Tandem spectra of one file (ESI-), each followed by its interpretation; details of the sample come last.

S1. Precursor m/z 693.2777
>50%: 152.071 [C6H8N4O-•],504.178 [C27H26N3O7-],536.204 [C28H30N3O8-]. 10-50%: 85.028,94.029,96.959,122.060 [C5H6N4-•],136.076 [C6H8N4-•],138.055 [C5H6N4O-•],168.066 [C6H8N4O2-•],188.071 [C11H10NO2-],190.050 [C8H6N4O2-•],191.019 [C4H5N3O6-•],278.106 [C17H14N2O2-•],295.109,307.108,312.027,355.130 [C19H19N2O5-],460.188 [C26H26N3O5-],492.178 [C26H26N3O7-],505.180,524.203 [C24H32N2O11-•],537.209,633.256,643.241 [C34H35N4O9- (loss of CH6O2)],650.154,661.244. <10%: 108.045,134.060,164.071,209.030,253.098 [C15H13N2O2-],313.035,601.232 [C32H33N4O8- (loss of C3H8O3)],675.264,693.276 [C35H41N4O11- precursor].
ID: Ion formula C35H41N4O11-; adduct and structure open. Class: Tetrapyrroles and derivatives. Confidence 0.94. CE 27.5.

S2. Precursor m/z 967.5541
>50%: 255.233 [C16H31O2-],483.273 [C22H44O9P-]. 10-50%: 78.958,152.995,293.212 [C18H29O3-]. <10%: 71.012,89.023,96.968,101.023,171.006,195.138,223.133,227.032,256.237,275.201,294.215,397.135,415.145,484.276.
ID: Ion formula C44H89O18P2-; adduct and structure open. Class: Glycerophospholipids. Confidence 0.93. CE 27.5.

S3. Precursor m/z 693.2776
>50%: 504.178 [C27H26N3O7-],536.204 [C28H30N3O8-]. 10-50%: 122.060 [C5H6N4-•],152.071 [C6H8N4O-•],188.071 [C9H8N4O-•],253.098,295.109 [C17H15N2O3-],307.109 [C18H15N2O3-],460.188 [C26H26N3O5-],505.182,537.208. <10%: 80.049,94.029,106.065,107.036,108.044,134.060,136.076,180.066,225.102,227.119,245.129,251.118,252.090,265.098,267.112,277.097,293.092,294.101,296.112,323.103,335.125 [C16H19N2O6-],336.128,337.131,339.098,461.193.
ID: Ion C35H41N4O11-, likely [M-H]- of C35H42N4O11; structure open. Class: Tetrapyrroles and derivatives. Confidence 0.94. CE 27.5.
Structure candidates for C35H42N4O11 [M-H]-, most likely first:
- COC(=O)C1C(=O)c2c([nH]c(Cc3[nH]c(C=O)c(C)c3CCO)c2C)C1c1[nH]c(C(O)C2NC(=O)C(C(O)CO)=C2C)c(C)c1CCC(=O)O (in silico) (11%)
- not listed (89%)

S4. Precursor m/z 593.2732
>50%: 78.958,152.995,593.273 [C27H46O12P- precursor]. 10-50%: 96.969,241.012 [C6H10O8P-],277.217 [C18H29O2-],315.049 [C9H16O10P-]. <10%: 59.012,148.026,171.005,223.000,259.022,278.221,431.219,465.732,492.305,509.338.
ID: LPI 18:3, C27H47O12P, [M-H]-; lysophosphatidylinositol by its class-specific fragments. CE 27.5.

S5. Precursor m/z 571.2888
>50%: 78.958,152.995,255.233 [C16H31O2-],571.289 [C25H48O12P- precursor]. 10-50%: 96.968,241.012 [C6H10O8P-],315.048. <10%: 62.963,126.994,153.998,195.184,223.000,242.016,246.159,249.838,256.236,280.299,308.675,352.719,391.225 [C19H36O6P-],401.248,439.750.
ID: Lipid: LPI 16:0 (C25H49O12P, [M-H]-). CE 27.5.

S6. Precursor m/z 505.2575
>50%: 277.217 [C18H29O2-]. 10-50%: 152.995,505.258 [C24H42O9P- precursor]. <10%: 59.013,78.958,171.006,227.032,245.043,278.221.
ID: lysophosphatidylglycerol; LPG 18:3; C24H43O9P; [M-H]-. Double-bond position and branching are not determined. CE 27.5.

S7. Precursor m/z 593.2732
>50%: 78.958,152.995,593.274 [C27H46O12P- precursor]. 10-50%: 96.968,241.011,277.217 [C18H29O2-],315.049 [C9H16O10P-]. <10%: 59.013,150.979,153.998,171.005,223.001 [C6H8O7P-],259.021,278.220,413.209,431.219.
ID: Fragments are those of a lysophosphatidylinositol. Mass fits LPI 18:3, C27H47O12P, as [M-H]-. CE 27.5.

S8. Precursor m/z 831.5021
>50%: 78.958,255.233 [C16H31O2-],831.500 [C43H76O13P- precursor]. 10-50%: 79.956,80.964,96.968,152.995,241.012 [C6H10O8P-],277.217. <10%: 59.012,71.012,78.985,87.008,94.980,97.028,101.022,106.980,122.975,134.975,134.984,148.990,164.985,192.958,217.003,223.000,225.006,256.236,259.022,278.221,297.038,350.948,374.993,391.225,409.232,553.279 [C25H46O11P-],575.263.
ID: Fragments are those of a phosphatidylinositol. Mass fits PI 16:0_18:3, C43H77O13P, as [M-H]-. CE 27.5.

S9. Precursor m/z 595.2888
>50%: 78.958,152.995,279.233 [C18H31O2-],595.289 [C27H48O12P- precursor]. 10-50%: 96.969,241.012 [C6H10O8P-],315.049 [C9H16O10P-]. <10%: 75.007,153.999,171.005,223.002 [C6H8O7P-],259.023,280.235,433.235.
ID: Level 3: LPI 18:2 | C27H49O12P | [M-H]-. CE 27.5.

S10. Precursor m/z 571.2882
>50%: 78.958,152.995,255.233,571.289 [C25H48O12P- precursor]. 10-50%: 96.968,241.011. <10%: 59.013,150.980,153.998,186.865,223.001,242.014,242.891,256.236,315.048,334.939,391.226 [C19H36O6P-].
ID: Lipid: LPI 16:0 (C25H49O12P, [M-H]-). CE 27.5.

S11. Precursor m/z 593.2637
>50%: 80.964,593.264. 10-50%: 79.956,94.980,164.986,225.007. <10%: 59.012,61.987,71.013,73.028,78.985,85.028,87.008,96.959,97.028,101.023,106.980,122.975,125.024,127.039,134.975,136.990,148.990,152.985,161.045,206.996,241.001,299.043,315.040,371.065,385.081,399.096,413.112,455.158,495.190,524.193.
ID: Not annotated. CE 27.5.

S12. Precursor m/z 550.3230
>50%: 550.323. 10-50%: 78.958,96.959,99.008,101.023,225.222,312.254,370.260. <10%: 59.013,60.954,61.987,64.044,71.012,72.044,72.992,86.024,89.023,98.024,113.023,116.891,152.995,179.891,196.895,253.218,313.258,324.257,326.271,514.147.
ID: No confident match or formula. CE 27.5.

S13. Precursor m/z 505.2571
>50%: 277.217 [C18H29O2-],505.257 [C24H42O9P- precursor]. 10-50%: 78.958,152.995,279.233 [C18H31O2-],280.236. <10%: 59.013,96.968,171.005,227.033 [C6H12O7P-],245.042,278.221,413.210.
ID: Level 3: LPG 18:3 | C24H43O9P | [M-H]-. CE 27.5.

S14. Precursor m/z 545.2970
>50%: 309.207 [C18H29O4-]. 10-50%: 171.102,251.165 [C15H23O3-],253.093 [C9H17O8-],291.197 [C18H27O3-]. <10%: 57.033,59.013,71.013,71.049,73.028,78.958,85.028,87.007,89.023,96.968,97.065,101.023,107.049,113.023,119.034,121.101,125.096,137.096,152.995,161.044,185.118,209.118,237.149,254.096,292.199,310.211,321.208,463.212,509.177,515.187,527.186.
ID: Ion formula C27H45O11-; adduct and structure open. Confidence 0.99. CE 27.5.

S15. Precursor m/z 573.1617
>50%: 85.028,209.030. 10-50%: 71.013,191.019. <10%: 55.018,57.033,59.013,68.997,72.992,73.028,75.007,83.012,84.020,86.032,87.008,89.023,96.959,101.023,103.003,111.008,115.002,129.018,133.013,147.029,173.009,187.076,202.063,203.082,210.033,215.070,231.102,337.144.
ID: Unknown. CE 27.5.

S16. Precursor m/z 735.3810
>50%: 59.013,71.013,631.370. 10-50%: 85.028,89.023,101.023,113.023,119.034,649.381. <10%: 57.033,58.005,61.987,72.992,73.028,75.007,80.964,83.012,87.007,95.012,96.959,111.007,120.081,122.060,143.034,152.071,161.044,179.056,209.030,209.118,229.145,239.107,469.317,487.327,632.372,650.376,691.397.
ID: Unassigned. CE 27.5.

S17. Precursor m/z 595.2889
>50%: 78.958,152.995,595.289 [C27H48O12P- precursor]. 10-50%: 96.969,241.012 [C6H10O8P-],279.233 [C18H31O2-],433.236 [C21H38O7P-]. <10%: 150.979,171.006,223.001,280.236,315.049 [C9H16O10P-],415.225,434.237.
ID: lysophosphatidylinositol; LPI 18:2; C27H49O12P; [M-H]-. CE 27.5.

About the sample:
Study organism: Cucurbita moschata
Instrument: Q Exactive
Project: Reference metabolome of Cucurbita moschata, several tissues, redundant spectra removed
